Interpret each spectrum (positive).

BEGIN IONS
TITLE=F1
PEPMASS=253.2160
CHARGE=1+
67.0546 371 C5H7+
69.0703 497 C5H9+
81.0701 792 C6H9+
83.0857 381 C6H11+
93.0700 251 C7H9+
95.0856 999 C7H11+
97.1014 250 C7H13+
109.1014 635 C8H13+
121.1014 276
123.1169 202 C9H15+
133.1012 226
135.1169 370 C10H15+
217.1954 236 C16H25+ (2 H2O lost)
253.2180 206 C16H29O2+ precursor
END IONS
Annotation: Composition C16H29O2+; not identified further. Likely class: Fatty Acyls. RT = 375 s

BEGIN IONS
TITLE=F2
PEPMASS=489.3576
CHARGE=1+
59.0496 322 C3H7O+
81.0701 528 C6H9+
93.0700 999 C7H9+
95.0856 713 C7H11+
105.0700 323 C8H9+
107.0858 678 C8H11+
109.1016 546 C8H13+
111.0807 395 C7H11O+
121.1015 466
127.1121 362 C8H15O+
149.0598 509 C9H9O2+
149.1324 329 C11H17+
159.1172 319 C12H15+
167.1065 320 C10H15O2+
END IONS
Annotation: Composition C30H49O5+; not identified further. RT = 375 s

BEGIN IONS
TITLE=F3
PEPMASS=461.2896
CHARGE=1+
57.0705 449 C4H9+
69.0703 534 C5H9+
71.0859 716 C5H11+
81.0702 788 C6H9+
85.1014 393 C6H13+
95.0857 826 C7H11+
97.1012 510 C7H13+
107.0856 762 C8H11+
109.0649 401 C7H9O+
109.1012 706 C8H13+
121.1011 663
147.1176 429 C11H15+
443.2716 426
461.2864 999 C25H42NaO6+ precursor
END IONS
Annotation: Level 4: C25H42O6 | [M+Na]+. RT = 378 s

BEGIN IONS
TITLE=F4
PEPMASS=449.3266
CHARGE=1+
81.0701 689 C6H9+
83.0856 500 C6H11+
95.0856 999 C7H11+
97.1011 587 C7H13+
101.0597 537 C5H9O2+
107.0856 528 C8H11+
109.1013 579 C8H13+
119.0857 481 C9H11+
129.0547 988 C6H9O3+
155.0700 610 C8H11O3+
166.1229 507
249.1099 609
273.2573 530 C20H33+
403.3212 738 C26H43O3+ (CH2O2 lost)
END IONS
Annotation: Level 4: C27H45O5+. RT = 379 s

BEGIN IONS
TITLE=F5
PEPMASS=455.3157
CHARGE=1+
67.0547 443 C5H7+
69.0704 465 C5H9+
81.0700 719 C6H9+
83.0857 586 C6H11+
93.0699 552 C7H9+
95.0857 961 C7H11+
97.1012 432 C7H13+
107.0858 633 C8H11+
109.1012 999 C8H13+
121.1015 667
123.1173 431 C9H15+
133.1016 454
135.1167 415 C10H15+
203.1799 480 C15H23+
END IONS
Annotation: Composition C29H43O4+; not identified further. RT = 380 s

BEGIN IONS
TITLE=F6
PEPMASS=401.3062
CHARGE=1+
81.0701 162 C6H9+
83.0858 120 C6H11+
95.0856 113 C7H11+
107.0856 96 C8H11+
109.1013 96 C8H13+
113.0962 100
133.1013 120
135.1171 123 C10H15+
147.1172 111 C11H15+
157.1018 96 C12H13+
159.1171 100 C12H15+
175.1125 101 C12H15O+
383.2948 134
401.3063 999 C26H41O3+ precursor
END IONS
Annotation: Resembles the [M+H-H2O]+ spectrum of Obeticholic acid (CCC1C(O)C2C3CCC(C(C)CCC(=O)O)C3(C)CCC2C2(C)CCC(O)CC12, m/z 403.3207); the precursor differs by -H2. That gives C26H41O3+. The scaffold is a hypothesis. RT = 380 s

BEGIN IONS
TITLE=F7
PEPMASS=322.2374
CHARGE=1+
57.0703 99 C4H9+
67.0546 101 C5H7+
71.0859 999 C5H11+
81.0701 197 C6H9+
93.0697 104 C7H9+
95.0856 161 C7H11+
99.0805 488 C6H11O+
109.1014 108 C8H13+
136.0759 143 C8H10NO+
137.0963 157 C9H13O+
206.1543 823 C13H20NO+
224.1649 340 C13H22NO2+ (C6H10O lost)
276.2684 204
322.2395 325 C19H32NO3+ precursor
END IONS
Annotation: Composition C19H32NO3+; not identified further. RT = 380 s

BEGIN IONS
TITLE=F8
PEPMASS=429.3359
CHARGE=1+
69.0703 549 C5H9+
71.0858 466 C5H11+
81.0701 627 C6H9+
95.0856 999 C7H11+
97.1014 600 C7H13+
105.0337 609
105.0701 395 C8H9+
107.0856 731 C8H11+
109.1014 699 C8H13+
121.1016 696
123.1169 560 C9H15+
133.1013 508
145.1017 387 C11H13+
429.3402 778 C28H45O3+ precursor
END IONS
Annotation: Formula C28H44O3, ion [M+H]+. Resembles Ergosterol peroxide (CC(C)C(C)C=CC(C)C1CCC2C1(C)CCC1C23C=CC2(CC(O)CCC12C)OO3) but not peak for peak; possibly an isomer. RT = 383 s

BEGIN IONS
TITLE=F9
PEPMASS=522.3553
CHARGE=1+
60.0813 60 C3H10N+
81.0700 62 C6H9+
83.0857 75 C6H11+
86.0966 219 C5H12N+
93.0701 53 C7H9+
95.0857 62 C7H11+
97.1012 64 C7H13+
104.1071 860 C5H14NO+
107.0854 50 C8H11+
125.0000 76 C2H6O4P+
125.0962 50
149.0599 57 C9H9O2+
184.0735 999 C5H15NO4P+
522.3606 78 C26H53NO7P+ precursor
END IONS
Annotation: Lipid: LPC 18:1 (C26H52NO7P, [M+H]+). Double-bond position and branching are not determined. RT = 384 s

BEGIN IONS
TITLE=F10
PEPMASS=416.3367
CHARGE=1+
60.0449 460 C2H6NO+
88.0394 127 C3H6NO2+
89.0598 40
106.0500 999 C3H8NO3+
107.0532 13
133.0860 19
398.3264 30
416.3373 15 C23H46NO5+ precursor
END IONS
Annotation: C23H46NO5+; most likely C23H45NO5 as [M+H]+. No structure assigned. RT = 431 s.
Chance of each structure for C23H45NO5 [M+H]+: CCCCCCCCCCCCCCCCCCC(O)C(=O)NC(CO)C(=O)O (in silico) (19%); CCCCCCCCCCCCCCCCCC(O)CC(=O)NC(CO)C(=O)O (in silico) (5%); something else (76%)

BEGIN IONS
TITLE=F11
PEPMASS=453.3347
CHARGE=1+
81.0701 461 C6H9+
89.0598 816
95.0856 999 C7H11+
103.0390 510
107.0856 510 C8H11+
109.1013 772 C8H13+
121.1013 599
133.0861 515
135.1170 523 C10H15+
147.1169 497 C11H15+
171.1169 631
185.1324 571
189.1274 511 C13H17O+
203.1797 719 C15H23+
END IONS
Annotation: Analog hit: Ursolic acid | CC1CCC2(C(=O)O)CCC3(C)C(=CCC4C5(C)CCC(O)C(C)(C)C5CCC43C)C2C1C | [M+H-H2O]+ | delta +13.9793 | +O -H2. That gives C30H45O3+. The formula is firmer than the structure. RT = 435 s

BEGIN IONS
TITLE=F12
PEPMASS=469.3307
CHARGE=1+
57.0704 436 C4H9+
67.0546 322 C5H7+
71.0859 335 C5H11+
81.0701 295 C6H9+
83.0857 297 C6H11+
89.0599 716
95.0856 999 C7H11+
107.0857 296 C8H11+
109.1013 865 C8H13+
123.0807 509 C8H11O+
147.1173 300 C11H15+
180.9897 317
187.1481 333 C14H19+
201.1643 388 C15H21+
END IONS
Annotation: Composition C30H45O4+; not identified further. RT = 436 s

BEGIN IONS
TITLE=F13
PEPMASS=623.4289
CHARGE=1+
57.0705 369 C4H9+
71.0859 372 C5H11+
81.0702 472 C6H9+
83.0857 452 C6H11+
95.0857 701 C7H11+
105.0702 535 C8H9+
107.0857 663 C8H11+
109.1013 603 C8H13+
121.1014 348
137.1329 386 C10H17+
155.1432 685 C10H19O+
173.0960 346 C12H13O+
435.3260 662 C30H43O2+
623.4335 999 C39H59O6+ precursor
END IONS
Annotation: Composition C39H59O6+; not identified further. RT = 436 s

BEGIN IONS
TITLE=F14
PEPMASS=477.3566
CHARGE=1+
57.0704 339 C4H9+
69.0702 353 C5H9+
71.0859 398 C5H11+
81.0701 999 C6H9+
83.0858 293 C6H11+
85.1014 283 C6H13+
95.0857 609 C7H11+
107.0855 273 C8H11+
109.1013 335 C8H13+
121.1013 286
135.1169 408 C10H15+
395.3331 270 C28H43O+ (CH6O4 lost)
423.3264 349 C29H43O2+ (3 H2O lost)
459.3485 339 C29H47O4+ (H2O lost)
END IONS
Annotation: C29H49O5+; most likely C29H48O5 as [M+H]+. No structure assigned. RT = 438 s

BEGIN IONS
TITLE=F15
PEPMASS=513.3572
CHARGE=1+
57.0705 495 C4H9+
71.0859 424 C5H11+
81.0699 340 C6H9+
85.1013 247 C6H13+
89.0598 999
90.0631 345
95.0857 474 C7H11+
97.1010 350 C7H13+
107.0855 242 C8H11+
109.1014 288 C8H13+
133.0860 498
134.0893 244
189.1632 335 C14H21+
191.1796 501 C14H23+
END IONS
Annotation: C32H49O5+; most likely C32H48O5 as [M+H]+. No structure assigned. RT = 443 s

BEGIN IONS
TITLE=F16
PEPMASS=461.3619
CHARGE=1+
57.0704 679 C4H9+
69.0702 754 C5H9+
71.0859 783
81.0701 897 C6H9+
83.0859 400 C6H11+
85.1014 393
95.0856 936 C7H11+
97.1012 446
107.0857 597 C8H11+
109.1013 622 C8H13+
119.0858 387 C9H11+
121.1012 628
133.1013 422
135.1169 999 C10H15+
END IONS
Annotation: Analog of Protopanaxatriol (CC(C)=CCCC(C)(O)C1CCC2(C)C1C(O)CC1C3(C)CCC(O)C(C)(C)C3C(O)CC12C); mass difference -16.0313, -CH4. So [M+H]+ of C29H48O4. Treat the relationship as a lead only. RT = 443 s

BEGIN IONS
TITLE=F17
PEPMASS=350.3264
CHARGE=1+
57.0704 368 C4H9+
71.0858 494 C5H11+
81.0701 213 C6H9+
85.1012 311 C6H13+
89.0598 833
93.0701 128 C7H9+
95.0856 226 C7H11+
109.1013 172 C8H13+
133.0862 197
133.1010 131
151.0967 999 C6H15O4+
220.0973 138
251.2014 190
252.2048 140
END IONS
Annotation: C19H44NO4+; most likely C19H40O4 as [M+NH4]+. No structure assigned. RT = 445 s.
Chance of each structure for C19H40O4 [M+NH4]+: 2-[2-(2-tridecoxyethoxy)ethoxy]ethanol, CCCCCCCCCCCCCOCCOCCOCCO (44%); 2-[2-[2-(11-methyldodecoxy)ethoxy]ethoxy]ethanol, CC(C)CCCCCCCCCCOCCOCCOCCO (4%); something else (52%)

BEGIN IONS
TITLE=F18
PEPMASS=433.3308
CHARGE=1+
57.0704 555 C4H9+
69.0703 620 C5H9+
71.0859 661 C5H11+
81.0702 756 C6H9+
83.0857 508 C6H11+
95.0856 868 C7H11+
97.1013 393 C7H13+
107.0857 595 C8H11+
109.1015 588 C8H13+
121.1012 491
133.1013 396
135.1170 450 C10H15+
397.3094 707 C27H41O2+ (2 H2O lost)
415.3204 999 C27H43O3+ (H2O lost)
END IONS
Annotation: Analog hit: cholestan-6-oxo-3,5-diol (LMST01010126) | CC(C)CCCC(C)C1CCC2C3CC(=O)C4(O)CC(O)CCC4(C)C3CCC12C | [M+H-H2O]+ | delta +31.9898 | +O2. Ion formula C27H45O4+. Probably two more oxygens; the site is not known. The scaffold is a hypothesis. RT = 448 s

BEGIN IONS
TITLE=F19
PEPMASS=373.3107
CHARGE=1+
57.0704 494 C4H9+
69.0702 551 C5H9+
71.0859 545 C5H11+
81.0701 499 C6H9+
83.0858 443 C6H11+
95.0856 759 C7H11+
107.0857 411 C8H11+
109.1013 557 C8H13+
133.1013 440
161.1327 396 C12H17+
187.1483 471 C14H19+
327.3046 599 C24H39+ (CH2O2 lost)
355.3000 470 C25H39O+ (H2O lost)
373.3113 999 C25H41O2+ precursor
END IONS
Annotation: Ion formula probably C25H41O2+. RT = 448 s

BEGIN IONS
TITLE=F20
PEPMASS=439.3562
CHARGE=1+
57.0705 629 C4H9+
69.0703 535 C5H9+
71.0859 515 C5H11+
81.0702 639 C6H9+
83.0858 279 C6H11+
85.1014 340 C6H13+
89.0599 999
95.0856 692 C7H11+
107.0857 486 C8H11+
109.1013 496 C8H13+
121.1013 292
133.0863 439
133.1009 316
145.1013 275 C11H13+
END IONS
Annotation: Composition C30H47O2+; not identified further. RT = 459 s

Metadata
Mass spectrometer: Q Exactive
This injection: run type: blank; method: C18 RP-UHPLC Q Exactive positive
Dataset: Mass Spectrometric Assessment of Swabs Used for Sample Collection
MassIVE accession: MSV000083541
